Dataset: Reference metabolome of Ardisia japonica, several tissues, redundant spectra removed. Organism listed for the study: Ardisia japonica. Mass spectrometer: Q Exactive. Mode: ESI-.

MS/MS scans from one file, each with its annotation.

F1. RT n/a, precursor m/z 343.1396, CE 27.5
- moderate, 5-20%: 181.0505 [C9H9O4-]	137.0610 [C8H9O2-]	85.0295 [C4H5O2-]
- intense, above 20% of base peak: 59.0138 [C2H3O2-]	89.0244 [C3H5O3-]	71.0138 [C3H3O2-]	163.0764 [C10H11O2-]	101.0244 [C4H5O3-]	119.0350 [C4H7O4-]	113.0245 [C5H5O3-]
Call: Likely formula C16H24O8 ([M-H]-, ion C16H23O8-). (p = 0.98)

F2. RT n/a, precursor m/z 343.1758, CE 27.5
- faint, below 5%: 139.0034	195.1750	307.1549
- moderate, 5-20%: 125.9958	279.1598 [C16H23O4- loss of CH2O2 + H2O]	325.1651 [C17H25O6- loss of H2O]	78.0110	282.1790
- intense, above 20% of base peak: 281.1756 [C16H25O4- loss of CH2O3]	219.1754 [C15H23O-]
Call: The ion is C17H27O7-. (p = 0.91).
Structure candidates for C17H28O7 [M-H]-, most likely first: 0.14 Monic acid A, CC(=CC(=O)O)CC1OCC(CC2OC2C(C)C(C)O)C(O)C1O | 0.07 3-hydroxytetradec-13-ene-1,3,4-tricarboxylic acid, C=CCCCCCCCCC(C(=O)O)C(O)(CCC(=O)O)C(=O)O | 0.79 other

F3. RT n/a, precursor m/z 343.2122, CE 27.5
- faint, below 5%: 181.1235 [C11H17O2-]	211.1335 [C12H19O3-]	229.1446 [C12H21O4-]	97.0293 [C5H5O2-]
- moderate, 5-20%: 111.0088 [C5H3O3-]	171.1028 [C9H15O3-]	85.0294 [C4H5O2-]	187.0976 [C9H15O4-]	59.0138 [C2H3O2-]
- intense, above 20% of base peak: 343.2124 [precursor]
Call: The ion is C18H31O6-. (p = 1.00)

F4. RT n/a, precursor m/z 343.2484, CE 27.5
- faint, below 5%: 172.1059	121.0293 [C7H5O2-]	199.9877	59.0137 [C2H3O2-]	185.9131	61.9882	125.8888
- moderate, 5-20%: 121.1026 [C9H13-]
- intense, above 20% of base peak: 343.2488 [precursor]	171.1027 [C9H15O3-]
Call: Likely formula C19H36O5 ([M-H]-, ion C19H35O5-). Likely class: Fatty Acyls. (p = 0.95).
Structure candidates for C19H36O5 [M-H]-, most likely first: 0.30 9,13-dihydroxy-10-methoxyoctadec-11-enoic acid, CCCCCC(O)C=CC(OC)C(O)CCCCCCCC(=O)O | 0.06 9,12-dihydroxy-13-methoxyoctadec-10-enoic acid, CCCCCC(OC)C(O)C=CC(O)CCCCCCCC(=O)O | 0.05 9,13-dihydroxy-12-methoxyoctadec-10-enoic acid, CCCCCC(O)C(C=CC(O)CCCCCCCC(=O)O)OC | 0.59 other

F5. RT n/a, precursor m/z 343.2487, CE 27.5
- faint, below 5%: 99.0817 [C6H11O-]	121.0295 [C7H5O2-]	199.9875
- moderate, 5-20%: 225.1500 [C13H21O3-]	193.1229	59.0138 [C2H3O2-]	121.1021 [C9H13-]	243.1586
- intense, above 20% of base peak: 343.2491 [precursor]	171.1026 [C9H15O3-]
Call: Likely formula C19H36O5 ([M-H]-, ion C19H35O5-). Likely class: Fatty Acyls. (p = 0.96).
Structure candidates for C19H36O5 [M-H]-, most likely first: 0.30 9,13-dihydroxy-12-methoxyoctadec-10-enoic acid, CCCCCC(O)C(C=CC(O)CCCCCCCC(=O)O)OC | 0.05 9,13-dihydroxy-10-methoxyoctadec-11-enoic acid, CCCCCC(O)C=CC(OC)C(O)CCCCCCCC(=O)O | 0.04 12,13-dihydroxy-11-methoxy-9-octadecenoic acid, CCCCCC(O)C(O)C(C=CCCCCCCCC(=O)O)OC | 0.61 other

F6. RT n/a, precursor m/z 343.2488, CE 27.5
- faint, below 5%: 99.0815 [C6H11O-]	293.2126 [C18H29O3- loss of CH6O2]	243.1594 [C13H23O4-]	137.0973 [C9H13O-]	211.1344 [C12H19O3-]
- moderate, 5-20%: 225.1494 [C13H21O3-]	121.1021 [C9H13-]	193.1237
- intense, above 20% of base peak: 343.2487 [precursor]	171.1026 [C9H15O3-]
Call: Likely formula C19H36O5 ([M-H]-, ion C19H35O5-). Likely class: Fatty Acyls. (p = 0.95).
Structure candidates for C19H36O5 [M-H]-, most likely first: 0.30 9,13-dihydroxy-10-methoxyoctadec-11-enoic acid, CCCCCC(O)C=CC(OC)C(O)CCCCCCCC(=O)O | 0.06 9,12-dihydroxy-13-methoxyoctadec-10-enoic acid, CCCCCC(OC)C(O)C=CC(O)CCCCCCCC(=O)O | 0.05 9,13-dihydroxy-12-methoxyoctadec-10-enoic acid, CCCCCC(O)C(C=CC(O)CCCCCCCC(=O)O)OC | 0.59 other

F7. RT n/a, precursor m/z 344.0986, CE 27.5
- moderate, 5-20%: 119.0349 [C4H7O4-]	113.0245 [C5H5O3-]	166.0509 [C8H8NO3-]	85.0296 [C4H5O2-]
- intense, above 20% of base peak: 59.0138 [C2H3O2-]	344.0983 [precursor]	89.0244 [C3H5O3-]	71.0138 [C3H3O2-]	182.0457 [C8H8NO4-]	101.0245 [C4H5O3-]
Call: Likely formula C14H19NO9 ([M-H]-, ion C14H18NO9-). (p = 1.00)

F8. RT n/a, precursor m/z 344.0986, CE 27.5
- faint, below 5%: 152.0479	183.0496	181.0381	167.0225	137.0244
- intense, above 20% of base peak: 182.0457 [C8H8NO4-]	344.0983 [precursor]
Call: Likely formula C14H19NO9 ([M-H]-, ion C14H18NO9-). Likely class: Organooxygen compounds. (p = 0.99)

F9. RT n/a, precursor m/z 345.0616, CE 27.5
- faint, below 5%: 121.0296 [C7H5O2-]	97.0294	166.0225	59.0138	345.0619 [precursor]
- intense, above 20% of base peak: 165.0193 [C8H5O4-]	137.0245 [C7H5O3-]
Call: The ion is C17H13O8-. (p = 0.98).
Structure candidates for C17H14O8 [M-H]-, most likely first: 0.08 Cc1cc(O)c(O)c(O)c1C(=O)Oc1cc2c(c(O)c1C)C(=O)OC2 (in silico) | 0.05 Barbatolin, Cc1cc(O)c(C=O)c(O)c1C(=O)OCc1cc(O)c(C=O)c(O)c1 | 0.87 other

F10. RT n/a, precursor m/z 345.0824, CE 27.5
- faint, below 5%: 166.9984	125.0248	95.0138 [C5H3O2-]	139.0401 [C7H7O3-]
- moderate, 5-20%: 123.0089	169.0138	345.0820 [precursor]
- intense, above 20% of base peak: 183.0298 [C8H7O5-]	168.0064 [C7H4O5-•]	124.0166 [C6H4O3-•]
Call: Level 3: related to the [M-H]- ion of Glucosyringic acid, COc1cc(C(=O)O)cc(OC)c1OC1OC(CO)C(O)C(O)C1O, with -CH2 (-14.0157 Da). Formula C14H18O10, [M-H]-. Most simply one CH2 fewer (demethylated form or lower homolog), position undetermined. Treat the relationship as a lead only.

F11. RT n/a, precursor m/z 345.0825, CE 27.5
- moderate, 5-20%: 194.9933	225.0404 [C10H9O6-]	168.0064 [C7H4O5-•]
- intense, above 20% of base peak: 345.0825 [precursor]	180.0063	138.0323 [C7H6O3-•]	124.0165 [C6H4O3-•]	166.0271 [C8H6O4-•]	152.0115 [C7H4O4-•]	183.0298 [C8H7O5-]
Call: Likely formula C14H18O10 ([M-H]-, ion C14H17O10-). (p = 0.99)

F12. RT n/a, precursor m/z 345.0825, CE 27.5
- moderate, 5-20%: 194.9936	225.0405 [C10H9O6-]	330.0590 [C13H14O10-•]	195.0299 [C9H7O5-]
- intense, above 20% of base peak: 345.0825 [precursor]	180.0064	138.0322 [C7H6O3-•]	152.0114 [C7H4O4-•]	166.0270 [C8H6O4-•]	124.0166 [C6H4O3-•]
Call: Likely formula C14H18O10 ([M-H]-, ion C14H17O10-). (p = 0.99)

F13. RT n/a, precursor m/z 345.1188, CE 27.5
- faint, below 5%: 259.1187 [C12H19O6- loss of C3H2O3]	167.0712	55.0798
- moderate, 5-20%: 241.1076 [C12H17O5-]	273.1703	301.1298 [C14H21O7- loss of CO2]	123.0821 [C8H11O-]
- intense, above 20% of base peak: 197.1182 [C11H17O3-]	73.0294 [C3H5O2-]	59.0137 [C2H3O2-]
Call: The ion is C15H21O9-. (p = 0.90)

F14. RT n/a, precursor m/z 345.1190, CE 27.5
- faint, below 5%: 85.0295 [C4H5O2-]	113.0246 [C5H5O3-]	285.0987 [C13H17O7- loss of C2H4O2]	79.0552
- moderate, 5-20%: 161.0456 [C6H9O5-]	71.0138 [C3H3O2-]	59.0138 [C2H3O2-]	101.0244 [C4H5O3-]
- intense, above 20% of base peak: 123.0452 [C7H7O2-]	183.0298 [C8H7O5-]
Call: The ion is C15H21O9-. Likely class: Organooxygen compounds. (p = 1.00)

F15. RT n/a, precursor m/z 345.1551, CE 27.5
- moderate, 5-20%: 119.0349 [C4H7O4-]	73.0295 [C3H5O2-]	83.0139 [C4H3O2-]
- intense, above 20% of base peak: 345.1550 [precursor]	59.0138 [C2H3O2-]	71.0138 [C3H3O2-]	101.0243 [C4H5O3-]	89.0244 [C3H5O3-]	113.0243 [C5H5O3-]	85.0295 [C4H5O2-]
Call: Likely formula C16H26O8 ([M-H]-, ion C16H25O8-). (p = 0.99)

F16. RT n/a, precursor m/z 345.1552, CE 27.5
- moderate, 5-20%: 119.0349 [C4H7O4-]	73.0294 [C3H5O2-]	161.0454 [C6H9O5-]
- intense, above 20% of base peak: 59.0137 [C2H3O2-]	71.0137 [C3H3O2-]	345.1551 [precursor]	101.0244 [C4H5O3-]	89.0244 [C3H5O3-]	113.0244 [C5H5O3-]	85.0294 [C4H5O2-]
Call: Level 3: related to the [M-H]- ion of 2-[1-hydroxy-1-(4-methoxyphenyl)propan-2-yl]oxy-6-(hydroxymethyl)oxane-3,4,5-triol, COc1ccc(C(O)C(C)OC2OC(CO)C(O)C(O)C2O)cc1, with +H2 (+2.0157 Da). So [M-H]- of C16H26O8.

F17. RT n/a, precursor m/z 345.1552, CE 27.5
- moderate, 5-20%: 73.0294 [C3H5O2-]	345.1538 [precursor]
- intense, above 20% of base peak: 59.0138 [C2H3O2-]	71.0138 [C3H3O2-]	89.0244 [C3H5O3-]	101.0244 [C4H5O3-]	301.2018	113.0245 [C5H5O3-]	119.0350 [C4H7O4-]	85.0295 [C4H5O2-]
Call: Likely formula C16H26O8 ([M-H]-, ion C16H25O8-). (p = 0.95)

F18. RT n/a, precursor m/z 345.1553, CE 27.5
- moderate, 5-20%: 119.0349 [C4H7O4-]	113.0248 [C5H5O3-]
- intense, above 20% of base peak: 345.1556 [precursor]	59.0138 [C2H3O2-]	165.0920 [C10H13O2-]	183.1026 [C10H15O3-]	71.0138 [C3H3O2-]	121.1023	89.0244 [C3H5O3-]	101.0245 [C4H5O3-]
Call: Level 3: related to the [M-H]- ion of Hydroxytyrosol 1-O-glucoside, OCC1OC(OCCc2ccc(O)c(O)c2)C(O)C(O)C1O, with +C2H6 (+30.0470 Da). Likely C16H26O8, observed as [M-H]-. The formula is firmer than the structure.

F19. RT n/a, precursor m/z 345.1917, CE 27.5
- moderate, 5-20%: 73.0294 [C3H5O2-]	85.0295 [C4H5O2-]
- intense, above 20% of base peak: 59.0138 [C2H3O2-]	345.1913 [precursor]	71.0138 [C3H3O2-]	89.0244 [C3H5O3-]	101.0244 [C4H5O3-]	301.2019	119.0350 [C4H7O4-]	113.0245 [C5H5O3-]
Call: Level 3: related to the [M-H]- ion of 2-(6-hydroxy-2,6-dimethylocta-2,7-dienoxy)-6-(hydroxymethyl)oxane-3,4,5-triol, C=CC(C)(O)CCC=C(C)COC1OC(CO)C(O)C(O)C1O, with +CH2 (+14.0157 Da). So [M-H]- of C17H30O7. Probably one more CH2 (methylated form or homolog); the site is not known. The link is tentative.

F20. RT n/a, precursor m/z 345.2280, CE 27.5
- faint, below 5%: 291.1962 [C18H27O3- loss of 3 H2O]	125.0972 [C8H13O-]	171.1026 [C9H15O3-]	317.2486	59.0136 [C2H3O2-]
- moderate, 5-20%: 327.2173 [C18H31O5- loss of H2O]	309.2068 [C18H29O4- loss of 2 H2O]	247.2066 [C17H27O- loss of CH6O5]	265.2169 [C17H29O2- loss of CH4O4]
- intense, above 20% of base peak: 345.2278 [precursor]
Call: Likely formula C18H34O6 ([M-H]-, ion C18H33O6-). Likely class: Fatty Acyls. (p = 0.98).
Structure candidates for C18H34O6 [M-H]-, most likely first: 0.30 Phloionic acid, O=C(O)CCCCCCCC(O)C(O)CCCCCCCC(=O)O | 0.03 O=C(O)CCCCCCCCC(O)C(O)CCCCCCC(=O)O (in silico) | 0.67 other

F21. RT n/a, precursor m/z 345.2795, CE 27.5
- faint, below 5%: 317.2488 [C21H33O2- loss of C2H4]	81.0342 [C5H5O-]	342.3091	71.0987	284.3456	333.7299
- moderate, 5-20%: 303.2701 [C21H35O- loss of C2H2O]
- intense, above 20% of base peak: 345.2796 [precursor]
Call: Likely formula C23H38O2 ([M-H]-, ion C23H37O2-). (p = 0.92).
Structure candidates for C23H38O2 [M-H]-, most likely first: 0.42 5-(heptadec-12-enyl)resorcinol, CCCCC=CCCCCCCCCCCCc1cc(O)cc(O)c1 | 0.10 5-(12-Heptadecenyl)-1,3-benzenediol, CCCCCC=CCCCCCCCCCCc1cc(O)cc(O)c1 | 0.05 5-[(Z)-heptadec-8-enyl]benzene-1,3-diol, CCCCCCCCC=CCCCCCCCc1cc(O)cc(O)c1 | 0.05 5-[(E)-heptadec-4-enyl]benzene-1,3-diol, CCCCCCCCCCCCC=CCCCc1cc(O)cc(O)c1 | 0.04 5-[(Z)-heptadec-10-enyl]benzene-1,3-diol, CCCCCCC=CCCCCCCCCCc1cc(O)cc(O)c1 | 0.34 other

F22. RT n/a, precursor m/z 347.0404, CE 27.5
- moderate, 5-20%: 93.0345 [C6H5O-]	271.0242
- intense, above 20% of base peak: 137.0244 [C7H5O3-]	139.0402	215.0709 [C13H11O3-]	200.0477 [C12H8O3-•]	124.0165 [C6H4O3-•]	109.0294 [C6H5O2-]	259.0605 [C14H11O5- loss of C2O4]	244.0372 [C13H8O5-•]
Call: Likely formula C16H12O9 ([M-H]-, ion C16H11O9-). (p = 0.99)

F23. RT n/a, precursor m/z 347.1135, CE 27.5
- faint, below 5%: 202.0800
- moderate, 5-20%: 145.0295 [C9H5O2-]	119.0502 [C8H7O-]	163.0401 [C9H7O3-]	111.0815 [C7H11O-]	167.1076 [C10H15O2-]	59.0138 [C2H3O2-]	139.0764 [C8H11O2-]	117.0346 [C8H5O-]
- intense, above 20% of base peak: 201.0767 [C9H13O5-]
Call: Likely formula C18H20O7 ([M-H]-, ion C18H19O7-). Likely class: Cinnamic acids and derivatives. (p = 0.99)

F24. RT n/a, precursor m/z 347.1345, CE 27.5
- faint, below 5%: 167.1076
- intense, above 20% of base peak: 59.0138 [C2H3O2-]
Call: The ion is C15H23O9-. (p = 1.00)

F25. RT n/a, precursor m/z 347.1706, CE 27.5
- moderate, 5-20%: 85.0295 [C4H5O2-]	113.0245 [C5H5O3-]	89.0244 [C3H5O3-]	73.0294 [C3H5O2-]	167.1078 [C10H15O2-]	83.0138 [C4H3O2-]
- intense, above 20% of base peak: 347.1708 [precursor]	59.0138 [C2H3O2-]	101.0244 [C4H5O3-]	71.0138 [C3H3O2-]
Call: Likely formula C16H28O8 ([M-H]-, ion C16H27O8-). (p = 0.95)

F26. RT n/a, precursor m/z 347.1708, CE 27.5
- moderate, 5-20%: 113.0245 [C5H5O3-]	73.0294 [C3H5O2-]	161.0453 [C6H9O5-]	83.0138 [C4H3O2-]	303.1811 [C15H27O6- loss of CO2]
- intense, above 20% of base peak: 347.1706 [precursor]	71.0138 [C3H3O2-]	101.0244 [C4H5O3-]	59.0138 [C2H3O2-]	85.0294 [C4H5O2-]
Call: Likely formula C16H28O8 ([M-H]-, ion C16H27O8-). (p = 0.96)

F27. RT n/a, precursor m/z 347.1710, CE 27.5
- faint, below 5%: 179.0560 [C6H11O6-]
- moderate, 5-20%: 113.0245 [C5H5O3-]	85.0295 [C4H5O2-]
- intense, above 20% of base peak: 59.0138 [C2H3O2-]	89.0244 [C3H5O3-]	347.1710 [precursor]	71.0138 [C3H3O2-]	167.1077 [C10H15O2-]	101.0244 [C4H5O3-]	119.0350 [C4H7O4-]
Call: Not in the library, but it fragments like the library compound (CC1=C(COC2OC(CO)C(O)C(O)C2O)C(C(CO)C(=O)O)CC1) offset by -13.9793 = +H2 -O. That gives C16H28O8 ([M-H]-). Probably a carbonyl reduced to CH2; the site is not known.

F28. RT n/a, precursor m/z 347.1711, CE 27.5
- moderate, 5-20%: 167.1078 [C10H15O2-]	85.0296 [C4H5O2-]	347.1708 [precursor]	96.9602
- intense, above 20% of base peak: 59.0138 [C2H3O2-]	89.0244 [C3H5O3-]	71.0138 [C3H3O2-]	119.0350 [C4H7O4-]	101.0245 [C4H5O3-]	113.0245 [C5H5O3-]
Call: Level 3: related to the [M-H]- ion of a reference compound, CC1=C(COC2OC(CO)C(O)C(O)C2O)C(C(CO)C(=O)O)CC1, with +H2 -O (-13.9793 Da). That gives C16H28O8 ([M-H]-). Suggests a carbonyl reduced to CH2.

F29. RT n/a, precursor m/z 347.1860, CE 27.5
- faint, below 5%: 263.2016 [C17H27O2- loss of C3O3]	291.1961 [C18H27O3- loss of C2O2]	178.0268 [C9H6O4-•]	247.2060 [C17H27O- loss of C3O4]	206.0222 [C10H6O5-•]
- moderate, 5-20%: 150.0321 [C8H6O3-•]	319.1919 [C19H27O4- loss of CO]	122.0372 [C7H6O2-•]	149.0244 [C8H5O3-]
- intense, above 20% of base peak: 347.1860 [precursor]
Call: The ion is C20H27O5-. (p = 0.99)

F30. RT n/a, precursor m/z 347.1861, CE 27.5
- faint, below 5%: 190.0590	81.0346	161.0609
- moderate, 5-20%: 145.0658 [C10H9O-]	305.2115	137.0608 [C8H9O2-]	174.0322
- intense, above 20% of base peak: 189.0556 [C11H9O3-]	347.1862 [precursor]
Call: The ion is C20H27O5-. (p = 0.98)

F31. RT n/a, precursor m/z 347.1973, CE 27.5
- moderate, 5-20%: 71.0667	332.7430
- intense, above 20% of base peak: 168.1389 [C10H18NO-]	58.0297 [C2H4NO-]	304.1898
Call: The ion is C19H27N2O4-. (p = 0.96)

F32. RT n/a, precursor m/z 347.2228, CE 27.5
- moderate, 5-20%: 123.0452 [C7H7O2-]	124.0164 [C6H4O3-•]	306.2146	304.2044	347.2214 [precursor]	137.0242 [C7H5O3-]
- intense, above 20% of base peak: 305.2114 [C19H29O3- loss of C2H2O]	137.0607 [C8H9O2-]	81.0345 [C5H5O-]	265.1442 [C15H21O4- loss of C6H10]
Call: The ion is C21H31O4-. (p = 1.00)

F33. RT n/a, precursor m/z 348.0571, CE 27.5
- moderate, 5-20%: 109.0292 [C6H5O2-]	126.0559 [C6H8NO2-]	285.0297	286.0650
- intense, above 20% of base peak: 285.0614	152.0115 [C7H4O4-•]	108.0217 [C6H4O2-•]	61.9883	153.0192 [C7H5O4-]	59.0138 [C2H3O2-]
Call: Level 4: C12H14NO11-.

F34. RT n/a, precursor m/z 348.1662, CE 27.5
- moderate, 5-20%: 85.0294 [C4H5O2-]	119.0347 [C4H7O4-]	113.0244 [C5H5O3-]	161.0448 [C6H9O5-]	73.0292 [C3H5O2-]	169.1234 [C10H17O2-]
- intense, above 20% of base peak: 59.0138 [C2H3O2-]	71.0138 [C3H3O2-]	101.0245 [C4H5O3-]	89.0243 [C3H5O3-]
Call: The ion is C15H26NO8-. (p = 1.00)

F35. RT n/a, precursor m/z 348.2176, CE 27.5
- faint, below 5%: 320.2299	266.1767	93.0345
- moderate, 5-20%: 348.2188 [precursor]	305.2121 [C19H29O3- loss of HNCO]
- intense, above 20% of base peak: 123.0453 [C7H7O2-]	81.0345 [C5H5O-]
Call: Likely formula C20H31NO4 ([M-H]-, ion C20H30NO4-). (p = 0.88)

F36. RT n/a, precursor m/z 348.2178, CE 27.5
- moderate, 5-20%: 305.2121 [C19H29O3- loss of HNCO]	141.0194 [C6H5O4-]
- intense, above 20% of base peak: 61.9883
Call: The ion is C20H30NO4-. (p = 0.90)

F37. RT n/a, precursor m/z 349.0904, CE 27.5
- moderate, 5-20%: 71.0137 [C3H3O2-]	101.0243 [C4H5O3-]	151.0613 [C5H11O5-]	179.0559 [C6H11O6-]	119.0347 [C4H7O4-]	149.0453 [C5H9O5-]
- intense, above 20% of base peak: 313.1139 [C11H21O10- loss of HCl]	349.0911 [precursor]	59.0138 [C2H3O2-]	89.0245 [C3H5O3-]
Call: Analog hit: maltitol | OCC(O)C(O)C(OC1OC(CO)C(O)C(O)C1O)C(O)CO | [M+Cl]- | delta -30.0106 | -CH2O. Likely C11H22O10, observed as [M+Cl]-. The scaffold is a hypothesis.

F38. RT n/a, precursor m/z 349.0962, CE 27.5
- moderate, 5-20%: 349.0960 [precursor]
- intense, above 20% of base peak: 96.9601 [HO4S-]
Call: Likely formula C14H22O8S ([M-H]-, ion C14H21O8S-). (p = 1.00)
